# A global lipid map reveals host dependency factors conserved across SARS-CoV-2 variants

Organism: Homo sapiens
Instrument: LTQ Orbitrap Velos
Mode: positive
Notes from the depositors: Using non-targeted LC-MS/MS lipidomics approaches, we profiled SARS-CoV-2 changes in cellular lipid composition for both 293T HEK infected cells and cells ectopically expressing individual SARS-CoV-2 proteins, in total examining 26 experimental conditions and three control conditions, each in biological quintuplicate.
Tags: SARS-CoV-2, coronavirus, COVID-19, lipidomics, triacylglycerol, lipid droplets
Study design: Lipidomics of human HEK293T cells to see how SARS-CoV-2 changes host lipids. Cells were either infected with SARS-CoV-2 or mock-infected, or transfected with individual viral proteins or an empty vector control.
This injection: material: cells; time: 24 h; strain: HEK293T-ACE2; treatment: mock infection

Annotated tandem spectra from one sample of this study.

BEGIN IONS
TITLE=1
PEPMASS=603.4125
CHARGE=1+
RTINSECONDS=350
133.0865 100 C6H13O3+
277.2175 86 C18H29O2+
233.1911 71 C16H25O+
121.0653 38 C8H9O+
165.0918 34 C10H13O2+
147.0811 21 C10H11O+
177.1132 18 C8H17O4+
209.1183 10 C12H17O3+
149.0967 8
259.2068 6
131.0709 6
191.1076 5
163.1124 4
167.1072 3
175.0977 3
END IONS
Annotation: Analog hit: Nonoxynol-9 | CCCCCCCCCc1ccc(OCCOCCOCCOCCOCCOCCOCCOCCOCCO)cc1 | [M+H]+ | delta -14.0157 | -CH2. That gives C32H58O10 ([M+H]+). Probably one CH2 fewer (demethylated form or lower homolog); the site is not known. The link is tentative.

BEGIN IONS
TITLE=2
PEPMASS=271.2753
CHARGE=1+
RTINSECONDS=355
240.2333 100 C15H30NO+
271.2757 80 C16H35N2O+ precursor
254.2491 17 C16H32NO+
END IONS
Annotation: Ion C16H35N2O+, likely [M+H]+ of C16H34N2O; structure open.
Possible structures for C16H34N2O [M+H]+ (probability): N-[3-(methylamino)propyl]dodecanamide, CCCCCCCCCCCC(=O)NCCCNC: 0.08 | N-(3-aminopropyl)-N-methyldodecanamide, CCCCCCCCCCCC(=O)N(C)CCCN: 0.06 | not listed: 0.86

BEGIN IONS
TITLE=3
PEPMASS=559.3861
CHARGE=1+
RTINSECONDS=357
133.0865 100 C6H13O3+
277.2174 86 C18H29O2+
233.1910 65 C16H25O+
165.0917 43 C10H13O2+
121.0653 42 C8H9O+
177.1130 20 C8H17O4+
147.0811 19 C10H11O+
209.1182 13 C12H17O3+
149.0967 7
259.2070 5
191.1075 5
131.0708 4
163.1124 4
321.2437 3
167.1075 3
END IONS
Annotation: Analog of Nonoxynol-9 (CCCCCCCCCc1ccc(OCCOCCOCCOCCOCCOCCOCCOCCOCCO)cc1); mass difference -58.0419, -C3H6O. Likely C30H54O9, observed as [M+H]+. The scaffold is a hypothesis.

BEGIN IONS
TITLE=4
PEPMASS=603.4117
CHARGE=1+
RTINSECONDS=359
133.0865 100 C6H13O3+
277.2174 83 C18H29O2+
233.1909 71 C16H25O+
121.0653 40 C8H9O+
165.0918 32 C10H13O2+
147.0812 21 C10H11O+
177.1130 17 C8H17O4+
209.1181 9 C12H17O3+
149.0967 9
259.2063 5
131.0707 5
163.1122 5
191.1069 5
275.2413 4
193.1232 3
167.1074 3
END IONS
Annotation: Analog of Nonoxynol-9 (CCCCCCCCCc1ccc(OCCOCCOCCOCCOCCOCCOCCOCCOCCO)cc1); mass difference -14.0157, -CH2. Formula C32H58O10, [M+H]+. Most simply one CH2 fewer (demethylated form or lower homolog), position undetermined. Treat the relationship as a lead only.

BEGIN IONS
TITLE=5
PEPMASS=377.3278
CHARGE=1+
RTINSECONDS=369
133.0863 100
195.1234 44 C8H19O5+
151.0969 15 C6H15O4+
177.1127 15
107.0706 10 C4H11O3+
279.0547 7
377.3231 5 C21H45O5+ precursor
97.1015 5 C7H13+
111.1171 4
261.0445 3
END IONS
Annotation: Ion C21H45O5+, likely [M+H]+ of C21H44O5; structure open. Class: Organooxygen compounds.
Possible structures for C21H44O5 [M+H]+ (probability): 2-[2-[2-(2-tridecoxyethoxy)ethoxy]ethoxy]ethanol, CCCCCCCCCCCCCOCCOCCOCCOCCO: 0.30 | 2-[2-[2-[2-(11-methyldodecoxy)ethoxy]ethoxy]ethoxy]ethanol, CC(C)CCCCCCCCCCOCCOCCOCCOCCO: 0.06 | not listed: 0.64

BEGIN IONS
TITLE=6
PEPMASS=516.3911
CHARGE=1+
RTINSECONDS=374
359.2081 100 C18H31O7+
133.0865 87
516.3918 78 C28H54NO7+ precursor
277.2175 53 C18H29O2+
165.0918 51 C10H13O2+
471.3339 39 C26H47O7+
177.1129 32
209.1182 27 C12H17O3+
121.0654 26 C8H9O+
233.1910 19 C16H25O+
271.1552 11 C14H23O5+
321.2440 8
315.1815 8 C16H27O6+
147.0813 7 C10H11O+
253.1458 5 C14H21O4+
278.2213 4
221.1396 3
149.0969 3
END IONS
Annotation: Ion C28H54NO7+, likely [M+NH4]+ of C28H50O7; structure open.

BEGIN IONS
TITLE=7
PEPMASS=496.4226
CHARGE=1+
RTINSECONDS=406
133.0865 100
177.1128 29
184.0741 27
104.1074 17
283.1765 12 C12H27O7+
186.0783 11
185.0779 10
97.1013 7 C7H13+
195.1244 7 C8H19O5+
105.1110 5
117.0918 5 C6H13O2+
111.1174 4 C8H15+
239.1512 4 C10H23O6+
197.2283 3
END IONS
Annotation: Ion C26H58NO7+, likely [M+NH4]+ of C26H54O7; structure open. Class: Organooxygen compounds.
Possible structures for C26H54O7 [M+NH4]+ (probability): 3,6,9,12,15,18-Hexaoxadotriacontan-1-ol, CCCCCCCCCCCCCCOCCOCCOCCOCCOCCOCCO: 0.24 | CCCCCCCCCCCCC(C)OCCOCCOCCOCCOCCOCCO (in silico): 0.07 | not listed: 0.69

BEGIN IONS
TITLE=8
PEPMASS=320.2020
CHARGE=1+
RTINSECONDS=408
105.0703 100 C8H9+
320.1990 15 C22H26NO+ precursor
145.1017 7 C11H13+
134.0601 4
302.2151 3
END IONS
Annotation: The ion is C22H26NO+.

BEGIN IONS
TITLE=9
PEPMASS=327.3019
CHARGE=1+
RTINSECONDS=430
327.3024 100 C19H39N2O2+ precursor
99.0922 18 C5H11N2+
100.0762 10 C5H10NO+
117.1028 10 C5H13N2O+
268.2650 10 C17H34NO+
299.3073 9 C18H39N2O+
266.2494 3 C17H32NO+
309.2919 1 C19H37N2O+
282.2809 1 C18H36NO+
END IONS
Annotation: Ion C19H39N2O2+, likely [M+H]+ of C19H38N2O2; structure open.
Possible structures for C19H38N2O2 [M+H]+ (probability): CCCCCCCCCCCCCC(=O)NCCCCNC=O (in silico): 0.07 | CCCCCCCCCCCCCC(=O)NCCCNC(C)=O (in silico): 0.03 | CCCCCCCCCCCCCC(=O)NCCCN(C)C=O (in silico): 0.03 | not listed: 0.87

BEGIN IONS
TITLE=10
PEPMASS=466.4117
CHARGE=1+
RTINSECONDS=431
133.0865 100
104.1074 42
239.1500 33 C10H23O6+
184.0743 21
177.1129 19
240.1005 14
181.0268 9
151.0973 8 C6H15O4+
195.1239 8 C8H19O5+
449.3860 8 C25H53O6+
97.1016 7 C7H13+
111.1175 5 C8H15+
117.0914 3
END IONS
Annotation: The ion is C25H56NO6+. Class: Organooxygen compounds.

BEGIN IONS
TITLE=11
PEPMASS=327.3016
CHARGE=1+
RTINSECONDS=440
327.3020 100 C19H39N2O2+ precursor
99.0920 63 C5H11N2+
299.3069 33 C18H39N2O+
117.1027 33 C5H13N2O+
100.0760 31 C5H10NO+
268.2647 31 C17H34NO+
309.2919 4 C19H37N2O+
282.2800 4 C18H36NO+
266.2490 3 C17H32NO+
END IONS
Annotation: Ion C19H39N2O2+, likely [M+H]+ of C19H38N2O2; structure open.
Possible structures for C19H38N2O2 [M+H]+ (probability): CCCCCCCCCCCCCC(=O)NCCCCNC=O (in silico): 0.07 | CCCCCCCCCCCCCC(=O)NCCCNC(C)=O (in silico): 0.03 | CCCCCCCCCCCCCC(=O)NCCCN(C)C=O (in silico): 0.03 | not listed: 0.87

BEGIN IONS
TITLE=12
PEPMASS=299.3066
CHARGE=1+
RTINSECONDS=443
268.2645 100 C17H34NO+
299.3068 83 C18H39N2O+ precursor
282.2801 18 C18H36NO+
END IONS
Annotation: Ion C18H39N2O+, likely [M+H]+ of C18H38N2O; structure open.
Possible structures for C18H38N2O [M+H]+ (probability): N-[3-(methylamino)propyl]tetradecanamide, CCCCCCCCCCCCCC(=O)NCCCNC: 0.44 | not listed: 0.56
